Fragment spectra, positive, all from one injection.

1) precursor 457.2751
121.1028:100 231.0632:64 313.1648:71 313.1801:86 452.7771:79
Unassigned. Elutes at 15.3 min.

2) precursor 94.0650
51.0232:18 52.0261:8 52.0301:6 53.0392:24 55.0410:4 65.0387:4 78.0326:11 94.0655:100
Ion formula C6H8N+; adduct and structure open. Class: Pyridines and derivatives. Confidence 1.00. Elutes at 15.3 min.
Fragment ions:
- 51.0232: C4H3+ loss of C2H5N
- 53.0392: C4H5+ loss of C2H3N
- 65.0387: C5H5+ loss of CH3N
- 94.0655: C6H8N+ precursor

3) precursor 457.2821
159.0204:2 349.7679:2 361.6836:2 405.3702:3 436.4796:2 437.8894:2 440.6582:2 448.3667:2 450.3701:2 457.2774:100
Unassigned. Elutes at 15.4 min.

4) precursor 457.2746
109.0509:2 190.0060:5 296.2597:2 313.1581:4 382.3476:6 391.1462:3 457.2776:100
Not annotated. Elutes at 15.5 min.

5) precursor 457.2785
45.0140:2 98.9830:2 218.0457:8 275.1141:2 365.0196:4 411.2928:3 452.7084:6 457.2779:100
No annotation. Elutes at 15.6 min.

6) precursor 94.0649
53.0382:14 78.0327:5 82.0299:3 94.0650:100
Ion formula C6H8N+; adduct and structure open. Confidence 0.96. Elutes at 15.7 min.
Fragment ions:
- 53.0382: C4H5+ loss of C2H3N
- 94.0650: C6H8N+ precursor

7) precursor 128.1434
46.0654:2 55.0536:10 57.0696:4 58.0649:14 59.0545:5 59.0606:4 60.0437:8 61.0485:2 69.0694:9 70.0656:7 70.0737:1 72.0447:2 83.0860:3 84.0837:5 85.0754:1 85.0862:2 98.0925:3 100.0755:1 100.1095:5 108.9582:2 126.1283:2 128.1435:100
Likely formula C8H17N ([M+H]+, ion C8H18N+). Confidence 0.95. Elutes at 15.8 min.
Fragment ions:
- 46.0654: C2H8N+ loss of C6H10
- 55.0536: C4H7+ loss of C4H11N
- 57.0696: C4H9+ loss of C4H9N
- 58.0649: C3H8N+ loss of C5H10
- 69.0694: C5H9+ loss of C3H9N
- 70.0656: C4H8N+ loss of C4H10
- 83.0860: C6H11+ loss of C2H7N
- 128.1435: C8H18N+ precursor

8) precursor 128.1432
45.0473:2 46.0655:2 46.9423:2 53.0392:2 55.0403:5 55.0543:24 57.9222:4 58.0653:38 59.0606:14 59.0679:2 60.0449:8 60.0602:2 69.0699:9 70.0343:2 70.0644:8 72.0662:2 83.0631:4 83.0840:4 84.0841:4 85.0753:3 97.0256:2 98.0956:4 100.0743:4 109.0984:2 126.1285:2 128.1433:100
Likely formula C8H17N ([M+H]+, ion C8H18N+). Confidence 0.95. Elutes at 15.8 min.
Fragment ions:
- 46.0655: C2H8N+ loss of C6H10
- 53.0392: C4H5+ loss of C4H13N
- 55.0543: C4H7+ loss of C4H11N
- 58.0653: C3H8N+ loss of C5H10
- 69.0699: C5H9+ loss of C3H9N
- 70.0644: C4H8N+ loss of C4H10
- 98.0956: C6H12N+ loss of C2H6
- 128.1433: C8H18N+ precursor

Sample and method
Source: Dictyotales
MS platform: UHPLC-ESI-MS qTof
Preparation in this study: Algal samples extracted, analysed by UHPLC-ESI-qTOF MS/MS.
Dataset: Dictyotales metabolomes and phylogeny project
